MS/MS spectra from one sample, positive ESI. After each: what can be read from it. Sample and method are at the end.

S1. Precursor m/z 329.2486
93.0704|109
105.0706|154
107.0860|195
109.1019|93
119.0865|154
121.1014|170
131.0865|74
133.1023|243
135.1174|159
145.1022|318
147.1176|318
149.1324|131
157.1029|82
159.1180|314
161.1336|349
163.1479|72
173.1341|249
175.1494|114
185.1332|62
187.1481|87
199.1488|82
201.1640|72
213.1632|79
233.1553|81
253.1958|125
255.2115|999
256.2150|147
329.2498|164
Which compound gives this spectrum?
Ion formula C22H33O2+; adduct and structure open. Confidence 1.00. Observed at 5.8 min.
Peak formulas, by exact mass: m/z 93.0704 C7H9+ | m/z 105.0706 C8H9+ | m/z 107.0860 C8H11+ | m/z 109.1019 C8H13+ | m/z 119.0865 C9H11+ | m/z 121.1014 C9H13+ | m/z 131.0865 C10H11+ | m/z 133.1023 C10H13+ | m/z 135.1174 C10H15+ | m/z 145.1022 C11H13+ | m/z 147.1176 C11H15+ | m/z 149.1324 C11H17+ | m/z 157.1029 C12H13+ | m/z 159.1180 C12H15+ | m/z 161.1336 C12H17+ | m/z 163.1479 C12H19+ | m/z 173.1341 C13H17+ | m/z 175.1494 C13H19+ | m/z 185.1332 C14H17+ | m/z 187.1481 C14H19+ | m/z 199.1488 C15H19+ | m/z 201.1640 C15H21+ | m/z 213.1632 C16H21+ | m/z 233.1553 C15H21O2+ (loss of C7H12) | m/z 253.1958 C19H25+ (loss of C3H8O2) | m/z 255.2115 C19H27+ (loss of C3H6O2) | m/z 329.2498 precursor

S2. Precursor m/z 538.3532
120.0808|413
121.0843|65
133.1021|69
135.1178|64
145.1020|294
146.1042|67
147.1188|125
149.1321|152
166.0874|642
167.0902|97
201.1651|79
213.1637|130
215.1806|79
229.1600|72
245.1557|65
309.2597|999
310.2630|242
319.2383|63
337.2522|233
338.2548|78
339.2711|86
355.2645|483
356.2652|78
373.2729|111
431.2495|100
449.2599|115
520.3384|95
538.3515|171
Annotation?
C33H48NO5+; most likely C33H47NO5 as [M+H]+. No structure assigned. Confidence 0.91. Observed at 6.3 min.
Candidates for C33H47NO5 [M+H]+, with the chance of each: CC(CCC(=O)NC(Cc1ccccc1)C(=O)O)C1CCC2C3CCC4CC(O)CCC4(C)C3CC(=O)C12C (in silico) 0.18 | not listed 0.82
Peak formulas, by exact mass: m/z 120.0808 C8H10N+ | m/z 133.1021 C10H13+ | m/z 135.1178 C10H15+ | m/z 145.1020 C11H13+ | m/z 147.1188 C11H15+ | m/z 149.1321 C11H17+ | m/z 166.0874 C9H12NO2+ | m/z 201.1651 C15H21+ | m/z 213.1637 C16H21+ | m/z 215.1806 C16H23+ | m/z 229.1600 C16H21O+ | m/z 245.1557 C16H21O2+ | m/z 309.2597 C23H33+ | m/z 337.2522 C24H33O+ | m/z 339.2711 C24H35O+ | m/z 355.2645 C24H35O2+ | m/z 373.2729 C24H37O3+ | m/z 538.3515 precursor

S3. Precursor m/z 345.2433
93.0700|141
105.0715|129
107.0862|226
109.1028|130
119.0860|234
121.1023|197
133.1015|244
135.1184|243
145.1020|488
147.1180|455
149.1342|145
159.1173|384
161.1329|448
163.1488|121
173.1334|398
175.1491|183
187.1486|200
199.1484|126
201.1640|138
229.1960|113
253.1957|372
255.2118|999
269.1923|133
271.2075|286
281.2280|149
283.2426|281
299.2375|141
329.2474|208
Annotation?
Ion formula C22H33O3+; adduct and structure open. Confidence 0.99. Observed at 5.8 min.
Peak formulas, by exact mass: m/z 93.0700 C7H9+ | m/z 105.0715 C8H9+ | m/z 107.0862 C8H11+ | m/z 109.1028 C8H13+ | m/z 119.0860 C9H11+ | m/z 121.1023 C9H13+ | m/z 133.1015 C10H13+ | m/z 135.1184 C10H15+ | m/z 145.1020 C11H13+ | m/z 147.1180 C11H15+ | m/z 149.1342 C11H17+ | m/z 159.1173 C12H15+ | m/z 161.1329 C12H17+ | m/z 163.1488 C12H19+ | m/z 173.1334 C13H17+ | m/z 175.1491 C13H19+ | m/z 187.1486 C14H19+ | m/z 199.1484 C15H19+ | m/z 201.1640 C15H21+ | m/z 229.1960 C17H25+ | m/z 253.1957 C19H25+ (loss of C3H8O3) | m/z 255.2118 C19H27+ (loss of C3H6O3) | m/z 269.1923 C19H25O+ (loss of C3H8O2) | m/z 271.2075 C19H27O+ (loss of C3H6O2) | m/z 281.2280 C21H29+ (loss of CH2O2 + H2O) | m/z 283.2426 C21H31+ (loss of CH2O3) | m/z 299.2375 C21H31O+ (loss of CH2O2)

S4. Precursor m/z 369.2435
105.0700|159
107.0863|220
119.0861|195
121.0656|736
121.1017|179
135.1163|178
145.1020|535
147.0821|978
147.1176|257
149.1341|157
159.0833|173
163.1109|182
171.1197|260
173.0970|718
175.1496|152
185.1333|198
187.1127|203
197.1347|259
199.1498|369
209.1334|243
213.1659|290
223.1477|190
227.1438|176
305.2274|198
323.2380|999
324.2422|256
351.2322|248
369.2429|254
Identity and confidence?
Ion formula C24H33O3+; adduct and structure open. Confidence 1.00. Observed at 5.6 min.
Peak formulas, by exact mass: m/z 105.0700 C8H9+ | m/z 107.0863 C8H11+ | m/z 119.0861 C9H11+ | m/z 121.0656 C8H9O+ | m/z 121.1017 C9H13+ | m/z 135.1163 C10H15+ | m/z 145.1020 C11H13+ | m/z 147.0821 C10H11O+ | m/z 147.1176 C11H15+ | m/z 149.1341 C11H17+ | m/z 173.0970 C12H13O+ | m/z 175.1496 C13H19+ | m/z 185.1333 C14H17+ | m/z 187.1127 C13H15O+ | m/z 197.1347 C15H17+ | m/z 199.1498 C15H19+ | m/z 209.1334 C16H17+ | m/z 213.1659 C16H21+ | m/z 223.1477 C17H19+ | m/z 227.1438 C16H19O+ | m/z 305.2274 C23H29+ (loss of CH2O2 + H2O) | m/z 323.2380 C23H31O+ (loss of CH2O2) | m/z 351.2322 C24H31O2+ (loss of H2O) | m/z 369.2429 precursor

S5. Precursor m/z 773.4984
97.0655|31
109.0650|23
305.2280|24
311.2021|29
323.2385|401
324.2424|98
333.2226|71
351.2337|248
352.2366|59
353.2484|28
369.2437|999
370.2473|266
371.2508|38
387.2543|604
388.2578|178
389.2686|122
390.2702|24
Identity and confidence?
Ion formula C48H69O8+; adduct and structure open. Confidence 0.93. Observed at 5.7 min.
Peak formulas, by exact mass: m/z 323.2385 C23H31O+ | m/z 333.2226 C24H29O+ | m/z 351.2337 C24H31O2+ | m/z 369.2437 C24H33O3+ | m/z 387.2543 C24H35O4+ | m/z 389.2686 C24H37O4+

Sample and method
Organism or sample type: Acinonyx jubatus
Instrument: maXis
Method: C18 positive ESI maXis
Health: healthy
Time: DAY 11
Material: feces
Treatment: diet change to new meat diet
Project: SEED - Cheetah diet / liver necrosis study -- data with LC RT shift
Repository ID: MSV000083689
